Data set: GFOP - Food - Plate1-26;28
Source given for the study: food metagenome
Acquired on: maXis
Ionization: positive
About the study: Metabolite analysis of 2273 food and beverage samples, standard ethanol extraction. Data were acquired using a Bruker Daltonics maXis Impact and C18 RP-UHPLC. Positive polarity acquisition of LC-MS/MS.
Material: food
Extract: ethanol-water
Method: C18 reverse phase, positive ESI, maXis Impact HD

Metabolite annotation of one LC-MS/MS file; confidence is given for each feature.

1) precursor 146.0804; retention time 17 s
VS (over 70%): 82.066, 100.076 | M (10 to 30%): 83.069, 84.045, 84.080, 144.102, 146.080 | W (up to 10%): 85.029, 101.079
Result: Likely formula C6H11NO3 ([M+H]+, ion C6H12NO3+). Class: Carboxylic acids and derivatives. (p = 0.96).
Possible structures for C6H11NO3 [M+H]+ (probability): CN1CC(O)CC1C(=O)O, p=30%; O=C(O)C1CCC(O)CN1, p=9%; something else, p=61%
Assigned peaks: 146.080 C6H12NO3+ precursor; 100.076 C5H10NO+ (CH2O2 lost); 85.029 C4H5O2+ (C2H7NO lost); 84.080 C5H10N+ (CH2O3 lost); 84.045 C4H6NO+ (C2H6O2 lost); 82.066 C5H8N+ (CH2O2 + H2O lost)

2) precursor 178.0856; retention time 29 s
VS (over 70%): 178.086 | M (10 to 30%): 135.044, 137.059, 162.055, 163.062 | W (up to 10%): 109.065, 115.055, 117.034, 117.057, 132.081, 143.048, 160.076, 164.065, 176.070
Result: Composition C10H12NO2+; not identified further. (p = 1.00).
Assigned peaks: 178.086 C10H12NO2+ precursor; 162.055 C9H8NO2+ (CH4 lost); 160.076 C10H10NO+ (H2O lost); 143.048 C10H7O+ (H2O + NH3 lost); 137.059 C8H9O2+ (C2H3N lost); 135.044 C8H7O2+ (C2H5N lost); 132.081 C9H10N+ (CH2O2 lost); 117.034 C8H5O+ (C2H7NO lost); 115.055 C9H7+ (CH5NO2 lost); 109.065 C7H9O+ (C3H3NO lost)

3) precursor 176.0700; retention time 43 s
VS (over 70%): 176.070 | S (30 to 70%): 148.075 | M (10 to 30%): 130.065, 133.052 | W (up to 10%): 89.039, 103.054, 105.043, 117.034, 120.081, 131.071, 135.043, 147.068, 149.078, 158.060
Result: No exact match. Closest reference: 1,7-dimethyl-1H-indole-3-carbaldehyde, Cc1cccc2c(C=O)cn(C)c12 ([M+H]+ 174.0913), shifted by +1.9793 (+O -CH2). That gives C10H9NO2 ([M+H]+). The link is tentative.
Assigned peaks: 176.070 C10H10NO2+ precursor; 148.075 C9H10NO+ (CO lost); 130.065 C9H8N+ (CH2O2 lost); 117.034 C8H5O+ (C2H5NO lost); 103.054 C8H7+ (C2H3NO2 lost); 89.039 C7H5+ (C3H5NO2 lost)

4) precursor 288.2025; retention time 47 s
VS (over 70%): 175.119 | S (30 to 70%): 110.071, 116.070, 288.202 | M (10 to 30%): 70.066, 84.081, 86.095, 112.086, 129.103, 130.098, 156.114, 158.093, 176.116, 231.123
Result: C12H25N5O3, [M+H]+: isoleucylarginine or an isomer (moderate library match). CCC(C)C(N)C(=O)NC(CCCN=C(N)N)C(=O)O.
Assigned peaks: 288.202 C12H26N5O3+ precursor; 175.119 C6H15N4O2+; 130.098 C5H12N3O+; 129.103 C6H13N2O+; 116.070 C5H10NO2+; 112.086 C5H10N3+; 110.071 C5H8N3+; 86.095 C5H12N+; 84.081 C5H10N+; 70.066 C4H8N+

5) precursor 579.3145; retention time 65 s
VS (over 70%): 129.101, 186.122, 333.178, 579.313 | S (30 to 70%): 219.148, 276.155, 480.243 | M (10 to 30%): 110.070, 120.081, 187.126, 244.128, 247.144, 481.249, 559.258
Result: Likely formula C27H42N6O8 ([M+H]+, ion C27H43N6O8+). Class: Polypeptides. (p = 0.94).
Possible structures for C27H42N6O8 [M+H]+ (probability): CC(C)C(N)C(=O)NC(Cc1ccccc1)C(=O)NCC(=O)NC(CCCCN)C(=O)NC(CCC(=O)O)C(=O)O (in silico), p=12%; something else, p=88%
Assigned peaks: 579.313 C27H43N6O8+ precursor; 480.243 C22H34N5O7+ (C5H9NO lost); 276.155 C11H22N3O5+; 247.144 C14H19N2O2+; 244.128 C10H18N3O4+; 219.148 C13H19N2O+; 186.122 C8H16N3O2+; 129.101 C6H13N2O+; 120.081 C8H10N+; 110.070 C5H8N3+

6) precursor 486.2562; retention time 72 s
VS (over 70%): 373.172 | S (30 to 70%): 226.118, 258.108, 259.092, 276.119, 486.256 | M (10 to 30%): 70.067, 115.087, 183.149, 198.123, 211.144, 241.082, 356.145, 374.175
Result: Likely formula C21H35N5O8 ([M+H]+, ion C21H36N5O8+). Class: Polypeptides. (p = 1.00).
Possible structures for C21H35N5O8 [M+H]+ (probability): CCC(C)C(N)C(=O)N1CCCC1C(=O)NC(CCC(N)=O)C(=O)NC(CCC(=O)O)C(=O)O (in silico), p=11%; CC(C)CC(N)C(=O)N1CCCC1C(=O)NC(CCC(N)=O)C(=O)NC(CCC(=O)O)C(=O)O (in silico), p=6%; something else, p=83%
Assigned peaks: 486.256 C21H36N5O8+ precursor; 276.119 C10H18N3O6+; 259.092 C10H15N2O6+; 258.108 C10H16N3O5+; 241.082 C10H13N2O5+; 226.118 C10H16N3O3+; 211.144 C11H19N2O2+; 198.123 C9H16N3O2+; 183.149 C10H19N2O+; 115.087 C5H11N2O+

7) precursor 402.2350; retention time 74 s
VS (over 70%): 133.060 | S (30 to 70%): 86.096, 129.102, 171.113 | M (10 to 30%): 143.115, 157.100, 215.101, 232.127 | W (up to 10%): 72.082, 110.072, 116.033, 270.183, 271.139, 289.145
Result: Likely formula C17H31N5O6 ([M+H]+, ion C17H32N5O6+). Class: Polypeptides. (p = 1.00).
Possible structures for C17H31N5O6 [M+H]+ (probability): CC(C)CC(N)C(=O)NCC(=O)NC(C(=O)NC(CC(N)=O)C(=O)O)C(C)C (in silico), p=7%; CCC(C)C(N)C(=O)NCC(=O)NC(C(=O)NC(CC(N)=O)C(=O)O)C(C)C (in silico), p=6%; something else, p=87%
Assigned peaks: 271.139 C11H19N4O4+; 232.127 C9H18N3O4+; 215.101 C9H15N2O4+; 171.113 C8H15N2O2+; 157.100 C12H13+; 133.060 C4H9N2O3+; 129.102 C6H13N2O+; 116.033 C4H6NO3+; 86.096 C5H12N+; 72.082 C4H10N+

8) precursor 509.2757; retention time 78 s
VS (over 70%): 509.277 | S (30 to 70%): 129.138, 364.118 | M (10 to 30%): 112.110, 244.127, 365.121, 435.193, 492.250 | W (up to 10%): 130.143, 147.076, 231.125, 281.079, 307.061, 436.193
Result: Likely formula C28H36N4O5 ([M+H]+, ion C28H37N4O5+). (p = 0.93).
Assigned peaks: 509.277 C28H37N4O5+ precursor; 492.250 C28H34N3O5+ (NH3 lost); 435.193 C25H27N2O5+ (C3H10N2 lost); 364.118 C21H18NO5+; 307.061 C18H11O5+; 281.079 C17H13O4+; 244.127 C10H18N3O4+; 147.076 C5H11N2O3+; 129.138 C7H17N2+; 112.110 C7H14N+

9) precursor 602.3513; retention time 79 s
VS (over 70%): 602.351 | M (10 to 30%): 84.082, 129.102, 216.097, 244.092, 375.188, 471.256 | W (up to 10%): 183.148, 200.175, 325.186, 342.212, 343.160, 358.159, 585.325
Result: Likely formula C26H47N7O9 ([M+H]+, ion C26H48N7O9+). Class: Carboxylic acids and derivatives. (p = 0.99).
Possible structures for C26H47N7O9 [M+H]+ (probability): CC(C)CC(NC(=O)C(CCC(=O)O)NC(=O)C(CC(N)=O)NC(=O)C(NC(=O)C(N)CCCCN)C(C)C)C(=O)O (in silico), p=9%; CCC(C)C(NC(=O)C(CCC(=O)O)NC(=O)C(CC(N)=O)NC(=O)C(NC(=O)C(N)CCCCN)C(C)C)C(=O)O (in silico), p=4%; something else, p=87%
Assigned peaks: 602.351 C26H48N7O9+ precursor; 585.325 C26H45N6O9+ (NH3 lost); 375.188 C15H27N4O7+; 358.159 C15H24N3O7+; 343.160 C14H23N4O6+; 200.175 C10H22N3O+; 183.148 C10H19N2O+; 129.102 C6H13N2O+; 84.082 C5H10N+

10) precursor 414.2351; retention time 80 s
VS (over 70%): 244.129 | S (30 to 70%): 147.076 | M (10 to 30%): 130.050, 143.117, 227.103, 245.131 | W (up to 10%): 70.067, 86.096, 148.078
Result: Likely formula C18H31N5O6 ([M+H]+, ion C18H32N5O6+). Class: Polypeptides. (p = 1.00).
Possible structures for C18H31N5O6 [M+H]+ (probability): CCC(C)C(NC(=O)CN)C(=O)N1CCCC1C(=O)NC(CCC(N)=O)C(=O)O (in silico), p=11%; CC(C)CC(NC(=O)CN)C(=O)N1CCCC1C(=O)NC(CCC(N)=O)C(=O)O (in silico), p=5%; something else, p=84%
Assigned peaks: 244.129 C10H18N3O4+; 227.103 C10H15N2O4+; 147.076 C5H11N2O3+; 143.117 C7H15N2O+; 130.050 C5H8NO3+; 86.096 C5H12N+

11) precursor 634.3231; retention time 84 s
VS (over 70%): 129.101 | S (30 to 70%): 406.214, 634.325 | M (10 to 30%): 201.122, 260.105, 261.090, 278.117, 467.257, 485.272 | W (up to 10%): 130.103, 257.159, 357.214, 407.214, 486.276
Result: Likely formula C26H47N7O9S ([M+H]+, ion C26H48N7O9S+). Class: Polypeptides. (p = 0.92).
Assigned peaks: 634.325 C26H48N7O9S+ precursor; 257.159 C11H21N4O3+; 201.122 C9H17N2O3+; 129.101 C6H13N2O+

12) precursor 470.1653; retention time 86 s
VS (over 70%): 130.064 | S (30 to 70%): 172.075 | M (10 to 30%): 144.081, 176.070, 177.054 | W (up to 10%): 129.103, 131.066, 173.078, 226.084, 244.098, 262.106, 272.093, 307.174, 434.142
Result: Likely formula C21H27NO11 ([M+H]+, ion C21H28NO11+). (p = 0.99).
Possible structures for C21H27NO11 [M+H]+ (probability): O=C(Cc1cn(C2OC(CO)C(O)C2O)c2ccccc12)OCC1OC(O)C(O)C(O)C1O (in silico), p=9%; O=C(O)Cc1cn(C2OCC(O)C(O)C2OC2OC(CO)C(O)C(O)C2O)c2ccccc12, p=4%; O=C(Cc1cn(C2OC(CO)C(O)C2O)c2ccccc12)OC1OC(CO)C(O)C(O)C1O (in silico), p=3%; something else, p=84%
Assigned peaks: 434.142 C21H24NO9+ (2 H2O lost); 262.106 C14H16NO4+; 244.098 C14H14NO3+; 226.084 C14H12NO2+; 177.054 C10H9O3+; 176.070 C10H10NO2+; 172.075 C11H10NO+; 144.081 C10H10N+; 130.064 C9H8N+

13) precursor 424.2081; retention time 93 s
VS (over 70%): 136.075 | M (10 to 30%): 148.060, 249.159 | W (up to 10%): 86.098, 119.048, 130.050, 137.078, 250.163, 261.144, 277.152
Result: Likely formula C20H29N3O7 ([M+H]+, ion C20H30N3O7+). (p = 1.00).
Possible structures for C20H29N3O7 [M+H]+ (probability): Tyr-Leu-Glu, CC(C)CC(NC(=O)C(N)Cc1ccc(O)cc1)C(=O)NC(CCC(=O)O)C(=O)O, p=49%; Tyr-Ile-Glu, CCC(C)C(NC(=O)C(N)Cc1ccc(O)cc1)C(=O)NC(CCC(=O)O)C(=O)O, p=5%; something else, p=46%
Assigned peaks: 261.144 C11H21N2O5+; 249.159 C14H21N2O2+; 148.060 C5H10NO4+; 136.075 C8H10NO+; 86.098 C5H12N+

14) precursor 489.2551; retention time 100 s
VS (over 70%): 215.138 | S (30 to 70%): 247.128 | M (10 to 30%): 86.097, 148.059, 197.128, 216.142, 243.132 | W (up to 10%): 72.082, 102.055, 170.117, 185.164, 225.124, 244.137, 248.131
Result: Composition C21H37N4O9+; not identified further. Class: Polypeptides. (p = 1.00).
Assigned peaks: 247.128 C10H19N2O5+; 243.132 C11H19N2O4+; 225.124 C11H17N2O3+; 215.138 C10H19N2O3+; 197.128 C10H17N2O2+; 185.164 C10H21N2O+; 170.117 C9H16NO2+; 148.059 C5H10NO4+; 102.055 C4H8NO2+; 86.097 C5H12N+

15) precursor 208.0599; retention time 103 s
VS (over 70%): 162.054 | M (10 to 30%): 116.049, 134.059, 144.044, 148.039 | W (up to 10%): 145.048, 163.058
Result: Likely formula C10H9NO4 ([M+H]+, ion C10H10NO4+). Class: Indoles and derivatives. (p = 1.00).
Possible structures for C10H9NO4 [M+H]+ (probability): 2-(7-hydroxy-2-oxo-1,3-dihydroindol-3-yl)acetic acid, O=C(O)CC1C(=O)Nc2c(O)cccc21, p=14%; 2-(6-hydroxy-2-oxo-1,3-dihydroindol-3-yl)acetic acid, O=C(O)CC1C(=O)Nc2cc(O)ccc21, p=5%; 2-(5-hydroxy-2-oxo-1,3-dihydroindol-3-yl)acetic acid, O=C(O)CC1C(=O)Nc2ccc(O)cc21 (in silico), p=3%; something else, p=78%
Assigned peaks: 162.054 C9H8NO2+ (CH2O2 lost); 148.039 C8H6NO2+ (C2H4O2 lost); 144.044 C9H6NO+ (CH2O2 + H2O lost); 134.059 C8H8NO+ (C2H2O3 lost); 116.049 C8H6N+ (C2H4O4 lost)

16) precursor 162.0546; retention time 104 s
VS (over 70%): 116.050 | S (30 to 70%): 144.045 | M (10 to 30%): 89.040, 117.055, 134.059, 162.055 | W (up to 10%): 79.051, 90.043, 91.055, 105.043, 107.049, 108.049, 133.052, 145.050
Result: Composition C9H8NO2+; not identified further. Class: Quinolines and derivatives. Possibly formed in the source. (p = 1.00) Possibly an in-source product of 15.
Assigned peaks: 162.055 C9H8NO2+ precursor; 144.045 C9H6NO+ (H2O lost); 134.059 C8H8NO+ (CO lost); 116.050 C8H6N+ (CH2O2 lost); 107.049 C7H7O+ (C2HNO lost)

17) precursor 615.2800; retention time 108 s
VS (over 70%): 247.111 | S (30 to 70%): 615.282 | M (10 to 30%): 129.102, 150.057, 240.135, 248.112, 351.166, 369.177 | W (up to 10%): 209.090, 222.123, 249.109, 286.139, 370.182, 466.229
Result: Likely formula C26H42N6O9S ([M+H]+, ion C26H43N6O9S+). Class: Polypeptides. (p = 0.94).
Possible structures for C26H42N6O9S [M+H]+ (probability): CSCCC(NC(=O)C1CCCN1C(=O)C(CCC(=O)O)NC(=O)C(CCCCN)NC(=O)C1CCC(=O)N1)C(=O)O (in silico), p=21%; something else, p=79%
Assigned peaks: 615.282 C26H43N6O9S+ precursor; 222.123 C11H16N3O2+; 209.090 C10H13N2O3+; 150.057 C5H12NO2S+; 129.102 C6H13N2O+

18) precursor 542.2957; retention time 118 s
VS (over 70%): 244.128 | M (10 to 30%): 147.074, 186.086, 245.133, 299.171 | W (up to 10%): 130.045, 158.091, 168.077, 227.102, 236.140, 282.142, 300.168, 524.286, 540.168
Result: Likely formula C23H39N7O8 ([M+H]+, ion C23H40N7O8+). Class: Polypeptides. (p = 0.97).
Possible structures for C23H39N7O8 [M+H]+ (probability): CC(C)CC(NC(=O)CNC(=O)C(N)CCC(N)=O)C(=O)N1CCCC1C(=O)NC(CCC(N)=O)C(=O)O (in silico), p=10%; CCC(C)C(NC(=O)CNC(=O)C(N)CCC(N)=O)C(=O)N1CCCC1C(=O)NC(CCC(N)=O)C(=O)O (in silico), p=3%; something else, p=87%
Assigned peaks: 186.086 C7H12N3O3+; 158.091 C6H12N3O2+

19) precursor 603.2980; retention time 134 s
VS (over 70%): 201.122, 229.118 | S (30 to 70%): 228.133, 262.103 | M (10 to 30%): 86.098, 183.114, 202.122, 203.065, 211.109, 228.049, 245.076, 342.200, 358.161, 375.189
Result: Likely formula C25H42N6O11 ([M+H]+, ion C25H43N6O11+). (p = 0.99).
Assigned peaks: 358.161 C15H24N3O7+; 262.103 C9H16N3O6+; 228.133 C10H18N3O3+; 203.065 C7H11N2O5+; 202.122 C13H16NO+; 201.122 C9H17N2O3+; 183.114 C9H15N2O2+

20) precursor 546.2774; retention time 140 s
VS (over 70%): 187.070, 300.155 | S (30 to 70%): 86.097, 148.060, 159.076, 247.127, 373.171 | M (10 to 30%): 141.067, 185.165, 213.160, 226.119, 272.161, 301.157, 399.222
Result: Likely formula C23H39N5O10 ([M+H]+, ion C23H40N5O10+). (p = 0.98).
Assigned peaks: 373.171 C15H25N4O7+; 300.155 C13H22N3O5+; 272.161 C12H22N3O4+; 247.127 C10H19N2O5+; 226.119 C10H16N3O3+; 213.160 C11H21N2O2+; 187.070 C7H11N2O4+; 185.165 C10H21N2O+; 159.076 C6H11N2O3+; 86.097 C5H12N+

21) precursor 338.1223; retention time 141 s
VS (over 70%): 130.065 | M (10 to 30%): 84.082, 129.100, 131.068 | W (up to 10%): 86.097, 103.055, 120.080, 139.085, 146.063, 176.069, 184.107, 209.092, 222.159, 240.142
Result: Likely formula C16H19NO7 ([M+H]+, ion C16H20NO7+). (p = 0.94).
Possible structures for C16H19NO7 [M+H]+ (probability): 1-DL-(Indole-3-acetyl)-myo-inositol, O=C(Cc1c[nH]c2ccccc12)OC1C(O)C(O)C(O)C(O)C1O, p=27%; Iaa-glucose, O=C(Cc1c[nH]c2ccccc12)OC1OC(CO)C(O)C(O)C1O, p=11%; something else, p=62%
Assigned peaks: 176.069 C10H10NO2+; 130.065 C9H8N+; 120.080 C8H10N+; 86.097 C5H12N+; 84.082 C5H10N+

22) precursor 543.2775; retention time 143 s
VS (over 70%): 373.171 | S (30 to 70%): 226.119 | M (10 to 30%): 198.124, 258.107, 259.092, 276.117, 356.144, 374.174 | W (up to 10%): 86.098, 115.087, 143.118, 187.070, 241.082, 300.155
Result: Likely formula C23H38N6O9 ([M+H]+, ion C23H39N6O9+). (p = 0.97).
Possible structures for C23H38N6O9 [M+H]+ (probability): CCC(C)C(NC(=O)CN)C(=O)N1CCCC1C(=O)NC(CCC(N)=O)C(=O)NC(CCC(=O)O)C(=O)O (in silico), p=12%; CC(C)CC(NC(=O)CN)C(=O)N1CCCC1C(=O)NC(CCC(N)=O)C(=O)NC(CCC(=O)O)C(=O)O (in silico), p=9%; something else, p=79%
Assigned peaks: 373.171 C15H25N4O7+; 356.144 C15H22N3O7+; 300.155 C13H22N3O5+; 276.117 C10H18N3O6+; 258.107 C10H16N3O5+; 226.119 C10H16N3O3+; 198.124 C9H16N3O2+; 187.070 C7H11N2O4+; 143.118 C7H15N2O+; 115.087 C5H11N2O+

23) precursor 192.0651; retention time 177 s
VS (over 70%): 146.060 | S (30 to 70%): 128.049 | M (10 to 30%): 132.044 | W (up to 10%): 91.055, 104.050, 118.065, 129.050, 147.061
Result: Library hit: (2-oxo-2,3-dihydro-1H-indol-3-yl)acetic acid; C10H9NO3; [M+H]+; O=C(O)CC1C(=O)Nc2ccccc21. The spectrum does not separate it from 2-oxo-1,2,3,4-tetrahydroquinoline-4-carboxylic acid (O=C1CC(C(=O)O)c2ccccc2N1). (Organoheterocyclic compounds / Indoles and derivatives).
Assigned peaks: 146.060 C9H8NO+ (CH2O2 lost); 132.044 C8H6NO+ (C2H4O2 lost); 128.049 C9H6N+ (CH2O2 + H2O lost); 118.065 C8H8N+ (C2H2O3 lost); 104.050 C7H6N+ (C3H4O3 lost)

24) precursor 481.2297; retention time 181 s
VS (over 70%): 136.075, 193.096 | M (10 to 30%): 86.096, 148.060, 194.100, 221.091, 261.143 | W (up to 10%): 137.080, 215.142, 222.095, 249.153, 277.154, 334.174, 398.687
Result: Likely formula C22H32N4O8 ([M+H]+, ion C22H33N4O8+). Class: Polypeptides. (p = 0.95).
Possible structures for C22H32N4O8 [M+H]+ (probability): CC(C)CC(NC(=O)C(Cc1ccc(O)cc1)NC(=O)CN)C(=O)NC(CCC(=O)O)C(=O)O (in silico), p=17%; something else, p=83%
Assigned peaks: 261.143 C11H21N2O5+; 221.091 C11H13N2O3+; 215.142 C15H19O+; 193.096 C10H13N2O2+; 148.060 C5H10NO4+; 136.075 C8H10NO+; 86.096 C5H12N+

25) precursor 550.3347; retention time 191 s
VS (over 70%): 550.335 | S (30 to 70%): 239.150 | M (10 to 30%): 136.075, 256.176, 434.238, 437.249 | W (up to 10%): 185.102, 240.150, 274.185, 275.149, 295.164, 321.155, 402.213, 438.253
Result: Likely formula C26H43N7O6 ([M+H]+, ion C26H44N7O6+). (p = 0.99).
Possible structures for C26H43N7O6 [M+H]+ (probability): CC(C)CC(NC(=O)C(Cc1ccc(O)cc1)NC(=O)C(CCCN=C(N)N)NC(=O)C(N)C(C)C)C(=O)O, p=25%; CCC(C)C(NC(=O)C(Cc1ccc(O)cc1)NC(=O)C(CCCNC(=N)N)NC(=O)C(N)C(C)C)C(=O)O (in silico), p=9%; something else, p=66%
Assigned peaks: 550.335 C26H44N7O6+ precursor; 434.238 C21H32N5O5+; 321.155 C15H21N4O4+; 274.185 C11H24N5O3+; 256.176 C11H22N5O2+; 185.102 C7H13N4O2+; 136.075 C8H10NO+

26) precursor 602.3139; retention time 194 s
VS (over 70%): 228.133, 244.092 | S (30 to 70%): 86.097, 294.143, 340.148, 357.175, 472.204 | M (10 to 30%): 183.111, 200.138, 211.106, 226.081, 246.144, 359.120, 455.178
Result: Likely formula C25H43N7O10 ([M+H]+, ion C25H44N7O10+). Class: Carboxylic acids and derivatives. (p = 0.99).
Assigned peaks: 455.178 C19H27N4O9+; 359.120 C13H19N4O8+; 340.148 C15H22N3O6+; 228.133 C10H18N3O3+; 211.106 C10H15N2O3+; 200.138 C9H18N3O2+; 183.111 C9H15N2O2+; 86.097 C5H12N+

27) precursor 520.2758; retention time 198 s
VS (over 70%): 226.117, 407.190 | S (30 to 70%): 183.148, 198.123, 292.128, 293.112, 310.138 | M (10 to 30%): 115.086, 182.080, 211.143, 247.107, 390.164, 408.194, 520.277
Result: Likely formula C25H37N5O7 ([M+H]+, ion C25H38N5O7+). (p = 1.00).
Possible structures for C25H37N5O7 [M+H]+ (probability): CCC(C)C(N)C(=O)N1CCCC1C(=O)NC(CCC(N)=O)C(=O)NC(Cc1ccc(O)cc1)C(=O)O (in silico), p=12%; CC(C)CC(N)C(=O)N1CCCC1C(=O)NC(CCC(N)=O)C(=O)NC(Cc1ccc(O)cc1)C(=O)O (in silico), p=4%; something else, p=84%
Assigned peaks: 520.277 C25H38N5O7+ precursor; 407.190 C19H27N4O6+; 390.164 C19H24N3O6+; 310.138 C14H20N3O5+; 293.112 C14H17N2O5+; 292.128 C14H18N3O4+; 247.107 C13H15N2O3+; 226.117 C10H16N3O3+; 211.143 C11H19N2O2+; 198.123 C9H16N3O2+; 183.148 C10H19N2O+; 182.080 C9H12NO3+; 115.086 C5H11N2O+

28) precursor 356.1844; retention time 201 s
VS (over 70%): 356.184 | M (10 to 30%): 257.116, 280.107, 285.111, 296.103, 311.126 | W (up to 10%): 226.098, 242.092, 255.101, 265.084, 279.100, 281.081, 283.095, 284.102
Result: Composition C21H26NO4+; not identified further. (p = 1.00).
Assigned peaks: 356.184 C21H26NO4+ precursor; 311.126 C19H19O4+ (C2H7N lost); 285.111 C17H17O4+ (C4H9N lost); 283.095 C17H15O4+ (C4H11N lost); 279.100 C18H15O3+ (C3H11NO lost); 257.116 C16H17O3+ (C5H9NO lost); 255.101 C16H15O3+

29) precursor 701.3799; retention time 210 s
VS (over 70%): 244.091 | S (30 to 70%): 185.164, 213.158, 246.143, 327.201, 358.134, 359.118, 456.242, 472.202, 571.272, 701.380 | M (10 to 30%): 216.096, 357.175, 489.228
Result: Likely formula C30H52N8O11 ([M+H]+, ion C30H53N8O11+). Class: Carboxylic acids and derivatives. (p = 0.98).
Assigned peaks: 701.380 C30H53N8O11+ precursor; 216.096 C8H14N3O4+; 185.164 C10H21N2O+

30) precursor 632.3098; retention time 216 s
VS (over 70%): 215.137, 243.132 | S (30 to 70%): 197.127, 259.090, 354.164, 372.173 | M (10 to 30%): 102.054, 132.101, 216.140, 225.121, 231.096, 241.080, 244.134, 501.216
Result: Likely formula C27H45N5O12 ([M+H]+, ion C27H46N5O12+). Class: Carboxylic acids and derivatives. (p = 0.99).
Assigned peaks: 501.216 C21H33N4O10+; 231.096 C9H15N2O5+; 132.101 C6H14NO2+; 102.054 C4H8NO2+

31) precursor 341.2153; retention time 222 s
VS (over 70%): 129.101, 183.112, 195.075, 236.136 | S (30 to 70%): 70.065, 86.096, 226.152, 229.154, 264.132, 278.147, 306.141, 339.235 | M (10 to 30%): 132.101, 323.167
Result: Likely formula C16H28N4O4 ([M+H]+, ion C16H29N4O4+). (p = 0.96).
Assigned peaks: 278.147 C14H20N3O3+ (C2H9NO lost); 264.132 C13H18N3O3+ (C3H11NO lost); 236.136 C12H18N3O2+; 229.154 C11H21N2O3+; 195.075 C9H11N2O3+; 183.112 C9H15N2O2+; 132.101 C6H14NO2+; 129.101 C6H13N2O+; 86.096 C5H12N+; 70.065 C4H8N+

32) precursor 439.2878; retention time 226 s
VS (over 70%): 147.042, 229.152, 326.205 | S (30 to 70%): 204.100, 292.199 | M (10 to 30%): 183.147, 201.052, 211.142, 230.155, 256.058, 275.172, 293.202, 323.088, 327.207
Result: Likely formula C22H38N4O5 ([M+H]+, ion C22H39N4O5+). Class: Polypeptides. (p = 0.98).
Possible structures for C22H38N4O5 [M+H]+ (probability): CC(C)CC(N)C(=O)N1CCCC1C(=O)N1CCCC1C(=O)NC(CC(C)C)C(=O)O, p=5%; CCC(C)C(N)C(=O)N1CCCC1C(=O)N1CCCC1C(=O)NC(C(=O)O)C(C)CC (in silico), p=4%; CCC(C)C(NC(=O)C1CCCN1C(=O)C1CCCN1C(=O)C(N)CC(C)C)C(=O)O (in silico), p=3%; CCC(C)C(N)C(=O)N1CCCC1C(=O)N1CCCC1C(=O)NC(CC(C)C)C(=O)O (in silico), p=3%; something else, p=85%
Assigned peaks: 326.205 C16H28N3O4+; 229.152 C11H21N2O3+; 211.142 C11H19N2O2+; 183.147 C10H19N2O+

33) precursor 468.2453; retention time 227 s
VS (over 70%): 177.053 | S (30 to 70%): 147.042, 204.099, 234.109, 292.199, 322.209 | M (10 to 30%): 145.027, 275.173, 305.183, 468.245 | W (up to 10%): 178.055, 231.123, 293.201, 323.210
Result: Composition C26H34N3O5+; not identified further. Class: Cinnamic acids and derivatives. (p = 1.00).
Assigned peaks: 468.245 C26H34N3O5+ precursor; 322.209 C17H28N3O3+; 305.183 C17H25N2O3+; 292.199 C16H26N3O2+; 275.173 C16H23N2O2+; 234.109 C8H16N3O5+; 231.123 C11H19O5+; 204.099 C12H14NO2+
